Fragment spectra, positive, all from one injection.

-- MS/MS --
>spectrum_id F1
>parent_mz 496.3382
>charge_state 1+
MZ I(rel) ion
184.072 100 C5H15NO4P+
496.340 73 C24H51NO7P+ precursor
104.105 23
187.087 7
133.088 7
87.043 7 C4H7O2+
125.002 7
197.160 7
155.012 6
95.054 6
494.299 6
349.160 5
493.251 5
141.129 5
119.086 5 C9H11+
222.974 5
281.196 5
313.279 5
478.298 5
145.100 5 C11H13+
173.022 5
233.157 5
-> The ion is C24H51NO7P+. Likely class: Glycerophospholipids. Estimated probability 0.97. Eluted at 5.8 min.

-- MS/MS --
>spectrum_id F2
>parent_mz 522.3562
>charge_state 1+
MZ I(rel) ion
184.074 100 C5H15NO4P+
522.354 55 C26H53NO7P+ precursor
203.181 49
403.250 43
465.241 37
104.106 24 C5H14NO+
456.183 24
133.104 23
396.815 23
474.179 22
258.112 20
148.113 19
384.252 19 C17H39NO6P+
89.064 17
93.071 17
443.264 17
109.069 17
143.082 16
177.110 16
261.212 16
95.083 16
208.040 16
-> lysophosphatidylcholine; LPC 18:1; C26H52NO7P; [M+H]+. Double-bond position and branching are not determined. Eluted at 6.0 min.

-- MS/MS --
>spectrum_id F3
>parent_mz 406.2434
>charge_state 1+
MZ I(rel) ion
149.131 100 C11H17+
329.197 46 C17H29O6+ (C2H7NO2 lost)
107.085 30 C8H11+
150.135 14
269.170 12
121.104 10
93.070 9 C7H9+
349.194 6
330.197 6
207.177 6
105.070 5 C8H9+
270.178 5
209.152 4 C13H21O2+
167.144 4
289.184 3
95.050 3
371.980 3
287.161 3
79.054 3
171.116 3
406.245 3 C19H36NO8+ precursor
139.002 2
-> Likely formula C19H32O8 ([M+NH4]+, ion C19H36NO8+). Likely class: Carboxylic acids and derivatives. Estimated probability 0.95. Eluted at 5.2 min.

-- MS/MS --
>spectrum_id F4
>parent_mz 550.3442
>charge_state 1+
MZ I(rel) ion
89.059 100 C4H9O2+
133.086 77 C6H13O3+
547.331 53
177.113 50 C8H17O4+
548.335 24
221.139 24 C13H19NO2+•
550.348 16 C23H52NO13+ precursor
87.042 13
178.117 11
134.090 11
265.162 10
353.219 9
103.037 8
309.205 8
531.271 8
107.070 7 C4H11O3+
460.290 7 C23H42NO8+ (H10O5 lost)
256.145 6
327.198 6
416.263 6 C21H38NO7+
140.041 5
145.087 5
-> The ion is C23H52NO13+. Likely class: Organooxygen compounds. Estimated probability 0.99. Eluted at 2.9 min.

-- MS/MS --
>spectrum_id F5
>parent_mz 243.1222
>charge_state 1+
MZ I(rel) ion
179.107 100 C11H15O2+ (CH2O2 + H2O lost)
165.091 69 C10H13O2+ (C2H6O3 lost)
119.085 52 C9H11+
225.112 37 C12H17O4+ (H2O lost)
207.100 29 C12H15O3+ (2 H2O lost)
137.095 29 C9H13O+
161.096 22 C11H13O+ (CH6O4 lost)
147.079 15
166.098 14 C10H14O2+•
189.089 10
133.106 9
227.131 8
125.062 7
120.089 6
180.104 6
226.181 6
197.104 5
127.974 5
136.998 5
121.105 5
151.113 4
163.108 4
-> Likely formula C12H18O5 ([M+H]+, ion C12H19O5+). Estimated probability 0.96. Eluted at 2.7 min.
Candidates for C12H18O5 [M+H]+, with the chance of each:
O=C(O)CCC12CCCCC1(O)OC(=O)CC2: 0.10
O=C(O)CCC1(CCC(=O)O)CCCCC1=O: 0.09
O=C(O)CCCCC1C(=O)CCC1CC(=O)O (in silico): 0.07
CC1CCC(CC(=O)O)C(CCC(=O)O)C1=O: 0.05
3-[3-(2-carboxyethyl)-2-oxocyclohexyl]propanoic acid, O=C(O)CCC1CCCC(CCC(=O)O)C1=O: 0.04
none of these: 0.65

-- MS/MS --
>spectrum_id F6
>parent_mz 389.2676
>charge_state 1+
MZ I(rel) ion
371.258 100 C24H35O3+ (H2O lost)
325.253 60 C23H33O+ (CH2O2 + H2O lost)
372.263 25
147.115 20
353.249 16 C24H33O2+ (2 H2O lost)
201.165 11 C15H21+
389.272 11 C24H37O4+ precursor
199.149 10 C15H19+
307.239 10
145.102 10
373.275 9
243.138 9 C16H19O2+
326.262 8
133.101 8 C10H13+
213.167 7
355.268 6
211.147 6 C16H19+
173.131 6
149.134 6
215.181 5
197.132 5 C15H17+
161.135 5
-> The ion is C24H37O4+. Estimated probability 1.00. Eluted at 5.1 min.

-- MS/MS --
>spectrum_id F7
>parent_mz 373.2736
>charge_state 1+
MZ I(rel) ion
355.262 100 C24H35O2+ (H2O lost)
373.273 53 C24H37O3+ precursor
356.262 30
337.248 22
371.163 20
213.167 12
261.187 11
338.261 9
147.118 8
171.114 6
229.157 6 C16H21O+
295.208 6
267.211 6 C20H27+
105.071 6
208.145 6
215.179 6 C16H23+
259.193 6
268.263 6
303.239 6
357.262 5
133.103 5
111.082 4
-> The ion is C24H37O3+. Estimated probability 1.00. Eluted at 5.4 min.

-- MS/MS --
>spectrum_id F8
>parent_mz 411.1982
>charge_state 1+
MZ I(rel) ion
411.199 100 C19H32NaO8+ precursor
149.133 18 C11H17+
351.178 12 C17H28NaO6+ (C2H4O2 lost)
107.086 6 C8H11+
409.218 6
352.180 5
291.157 5
329.191 3 C15H30NaO6+ (C4H2O2 lost)
349.196 2 C18H30NaO5+ (CH2O3 lost)
93.070 2 C7H9+
185.153 2 C11H21O2+
231.131 2
121.099 1
150.134 1
81.069 1 C6H9+
405.161 1
149.107 1
353.178 1
368.252 1
292.154 1
292.190 1
339.111 1
-> Likely formula C19H32O8 ([M+Na]+, ion C19H32NaO8+). Likely class: Carboxylic acids and derivatives. Estimated probability 0.97. Eluted at 5.2 min.

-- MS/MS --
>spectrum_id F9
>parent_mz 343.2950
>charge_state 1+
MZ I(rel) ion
240.233 100 C15H30NO+
241.234 47
177.059 10
326.994 9
295.279 8
183.172 8
254.940 8
311.220 8
98.057 8
149.937 7
240.165 7
338.125 6
273.137 6
326.293 6
109.097 5
174.898 5
296.113 5
121.100 5
259.916 5
297.221 5
325.254 5
218.954 5
-> The ion is C19H39N2O3+. Likely class: Carboxylic acids and derivatives. Estimated probability 0.97. Eluted at 4.6 min.

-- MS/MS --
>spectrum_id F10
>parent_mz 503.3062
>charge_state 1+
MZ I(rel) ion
503.306 100 C22H47O12+ precursor
133.085 91 C6H13O3+
89.059 67 C4H9O2+
177.111 60 C8H17O4+
221.138 18 C10H21O5+
265.164 9 C12H25O6+
178.115 7
459.282 7 C20H43O11+ (C2H4O lost)
134.089 6
415.254 5
309.191 5
87.044 5 C4H7O2+
131.070 5 C6H11O3+
283.175 4 C12H27O7+
90.062 4
175.097 3 C8H15O4+
327.201 3 C14H31O8+
353.219 3
371.225 3
239.149 3 C10H23O6+
397.243 2
222.140 2
-> [M+H]+ of undecaethylene glycol (C22H46O12); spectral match. OCCOCCOCCOCCOCCOCCOCCOCCOCCOCCOCCO. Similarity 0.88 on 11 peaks. Eluted at 2.8 min.

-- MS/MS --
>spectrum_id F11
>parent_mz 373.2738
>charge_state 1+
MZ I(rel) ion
355.264 100 C24H35O2+ (H2O lost)
309.256 55 C23H33+ (CH2O2 + H2O lost)
356.263 25
337.248 21
213.164 16 C16H21+
215.178 13 C16H23+
81.069 13 C6H9+
159.117 10 C12H15+
245.147 10
133.098 8
223.195 7
101.059 7 C5H9O2+
141.094 7
139.075 7 C8H11O2+
173.133 7
119.082 6
310.250 6
115.048 6
163.109 6
175.113 6
357.266 5
141.073 5
-> The ion is C24H37O3+. Estimated probability 1.00. Eluted at 6.6 min.

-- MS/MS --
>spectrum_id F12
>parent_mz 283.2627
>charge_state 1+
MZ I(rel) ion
265.254 100 C18H33O+ (H2O lost)
247.242 57 C18H31+ (2 H2O lost)
195.174 42 C13H23O+ (C5H12O lost)
121.100 37 C9H13+
97.101 36 C7H13+
85.099 34
83.084 32 C6H11+
167.142 30 C11H19O+
153.127 28 C10H17O+
97.065 28 C6H9O+
135.118 26
95.085 26 C7H11+
129.094 24
99.117 23 C7H15+
81.070 18 C6H9+
139.112 17 C9H15O+
149.132 16 C11H17+
199.170 16
227.201 16 C14H27O2+ (C4H8 lost)
205.197 16
177.165 15
266.261 14
-> The ion is C18H35O2+. Likely class: Fatty Acyls. Estimated probability 1.00. Eluted at 6.4 min.

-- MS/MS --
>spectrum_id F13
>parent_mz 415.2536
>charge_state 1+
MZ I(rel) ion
415.254 100 C18H39O10+ precursor
133.085 96 C6H13O3+
89.059 87 C4H9O2+
177.111 48 C8H17O4+
221.137 16 C10H21O5+
327.199 7 C14H31O8+ (C4H8O2 lost)
134.089 6
371.228 6 C16H35O9+ (C2H4O lost)
265.165 4 C12H25O6+
87.044 4 C4H7O2+
178.115 3
175.097 3 C8H15O4+
309.191 3 C14H29O7+
283.174 3 C12H27O7+
90.063 3
239.148 3 C10H23O6+
107.070 3 C4H11O3+
131.071 2 C6H11O3+
-> [M+H]+ of Nonaethylene glycol (C18H38O10); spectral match. OCCOCCOCCOCCOCCOCCOCCOCCOCCO Stereochemistry is not determined. Class: Organic oxygen compounds / Organooxygen compounds. Eluted at 2.6 min.

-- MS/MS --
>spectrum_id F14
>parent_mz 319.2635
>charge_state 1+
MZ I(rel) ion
113.059 100 C6H9O2+
319.262 43 C21H35O2+ precursor
93.069 22 C7H9+
87.044 15 C4H7O2+
121.101 14 C9H13+
95.047 12
123.120 11
105.069 11 C8H9+
81.071 10
153.125 10
113.080 10
223.172 10
219.213 10
79.054 9 C6H7+
95.086 9 C7H11+
219.173 8 C15H23O+
301.260 8
91.054 7 C7H7+
199.140 7
201.163 7 C15H21+
283.245 7
107.084 7
-> The ion is C21H35O2+. Estimated probability 1.00. Eluted at 6.5 min.

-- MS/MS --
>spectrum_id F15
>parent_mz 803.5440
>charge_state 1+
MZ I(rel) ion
413.268 100
414.273 20
171.135 19
172.143 7
374.284 6
803.544 6 C48H76NaO8+ precursor
391.285 6 C24H39O4+
799.456 5
736.072 5
722.636 5
741.345 5
229.073 4
392.286 4
414.228 4
223.166 4
759.086 4
125.096 4
241.176 4
531.197 4
416.323 3
251.033 3
415.274 3
-> The ion is C48H76NaO8+. Likely class: Steroids and steroid derivatives. Estimated probability 0.98. Eluted at 5.1 min.

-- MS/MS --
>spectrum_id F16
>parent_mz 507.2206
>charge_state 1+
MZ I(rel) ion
265.105 100 C12H18NaO5+
504.337 20
505.345 11
459.283 9
497.885 6
197.105 5
387.177 5
460.280 5
134.084 4
227.107 4 C15H15O2+
255.022 4
415.276 4
345.157 4
283.108 4
171.066 4
223.084 4
178.119 4
241.082 4
243.078 4
87.040 3
261.065 3
266.103 3
-> Likely formula C12H18O5 ([2M+Na]+, ion C24H36NaO10+). Another ion of the same compound would help confirm this. Estimated probability 0.91. Eluted at 2.7 min.

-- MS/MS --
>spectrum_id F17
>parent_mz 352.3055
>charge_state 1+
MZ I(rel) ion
195.123 100 C8H19O5+
335.280 45 C18H39O5+ (NH3 lost)
89.059 32
133.086 14
336.280 9
177.114 8
138.992 4
352.305 4 C18H42NO5+ precursor
196.122 3
81.031 3
89.920 3
331.308 3
306.997 3
161.136 3
291.191 3
139.095 3
139.152 3
335.355 3
141.160 3
209.188 3
193.844 3
228.077 3
-> Likely formula C18H38O5 ([M+NH4]+, ion C18H42NO5+). Likely class: Organooxygen compounds. Estimated probability 0.96. Eluted at 5.8 min.
Candidates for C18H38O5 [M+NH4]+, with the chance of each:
2-[2-[2-(2-decoxyethoxy)ethoxy]ethoxy]ethanol, CCCCCCCCCCOCCOCCOCCOCCO: 0.49
2-[2-[2-[2-(2-methylnonoxy)ethoxy]ethoxy]ethoxy]ethanol, CCCCCCCC(C)COCCOCCOCCOCCO: 0.06
2-[2-[2-[2-(8-methylnonoxy)ethoxy]ethoxy]ethoxy]ethanol, CC(C)CCCCCCCOCCOCCOCCOCCO: 0.06
2-[2-[2-[2-(2-propylheptoxy)ethoxy]ethoxy]ethoxy]ethanol, CCCCCC(CCC)COCCOCCOCCOCCO: 0.04
none of these: 0.35

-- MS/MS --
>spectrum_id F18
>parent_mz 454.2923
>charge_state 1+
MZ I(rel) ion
313.274 100 C19H37O3+
454.294 54 C21H45NO7P+ precursor
314.277 17
436.280 16 C21H43NO6P+ (H2O lost)
282.279 10 C18H36NO+
393.237 9 C19H38O6P+ (C2H7NO lost)
216.059 8
452.231 6
437.278 4
394.244 3
315.275 2
283.284 2
-> LPE 16:0, C21H44NO7P, [M+H]+; lysophosphatidylethanolamine by its class-specific fragments. Branching and the place of the chain on the backbone are not determined. Eluted at 5.8 min.

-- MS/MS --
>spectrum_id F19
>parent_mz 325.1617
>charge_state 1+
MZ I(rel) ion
325.163 100 C15H26NaO6+ precursor
123.117 21 C9H15+
323.180 15
265.144 11 C15H21O4+ (H5NaO2 lost)
81.069 9 C6H9+
266.145 4
183.136 3 C9H20NaO2+
243.157 3
83.011 2 C2H4NaO2+
163.147 2 C12H19+
124.120 2
166.084 2
265.180 2
192.142 1
265.112 1
98.101 1
270.887 1
185.029 1
307.214 1
83.084 1
105.065 1
147.118 1
-> Likely formula C15H26O6 ([M+Na]+, ion C15H26NaO6+). Estimated probability 0.95. Eluted at 5.0 min.
Candidates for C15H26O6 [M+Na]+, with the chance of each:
2,2-bis(acetyloxymethyl)heptyl acetate, CCCCCC(COC(C)=O)(COC(C)=O)COC(C)=O: 0.08
(3,6-diacetyloxy-2,4-dimethylheptyl) acetate, CC(=O)OCC(C)C(OC(C)=O)C(C)CC(C)OC(C)=O: 0.08
none of these: 0.84

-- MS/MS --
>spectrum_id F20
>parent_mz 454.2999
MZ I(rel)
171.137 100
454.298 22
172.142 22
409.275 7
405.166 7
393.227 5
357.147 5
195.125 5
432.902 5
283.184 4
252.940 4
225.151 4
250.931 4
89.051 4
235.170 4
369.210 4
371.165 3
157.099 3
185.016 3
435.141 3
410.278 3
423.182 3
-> No annotation. Eluted at 5.4 min.

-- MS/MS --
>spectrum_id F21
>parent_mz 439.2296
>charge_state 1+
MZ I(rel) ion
439.230 100 C21H36NaO8+ precursor
379.206 15 C19H32NaO6+ (C2H4O2 lost)
437.248 14
319.187 11 C17H28NaO4+
177.164 5 C13H21+
107.086 5 C8H11+
380.214 4
121.102 4 C9H13+
259.174 4
93.069 2
377.236 2
109.103 2
437.197 2
135.119 2
81.070 2 C6H9+
199.164 2
391.969 1
328.810 1
95.084 1
238.192 1
319.224 1 C18H32NaO3+
320.198 1
-> Likely formula C21H36O8 ([M+Na]+, ion C21H36NaO8+). Likely class: Carboxylic acids and derivatives. Estimated probability 0.95. Eluted at 5.7 min.

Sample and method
Organism: Homo sapiens
Mass spectrometer: maXis impact HD
Preparation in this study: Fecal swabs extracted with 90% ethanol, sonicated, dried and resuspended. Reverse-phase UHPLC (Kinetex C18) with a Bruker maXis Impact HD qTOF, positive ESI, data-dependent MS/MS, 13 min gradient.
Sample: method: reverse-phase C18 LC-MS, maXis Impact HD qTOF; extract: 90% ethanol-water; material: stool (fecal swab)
Study: American Gut Phase 1 - Metabolomics
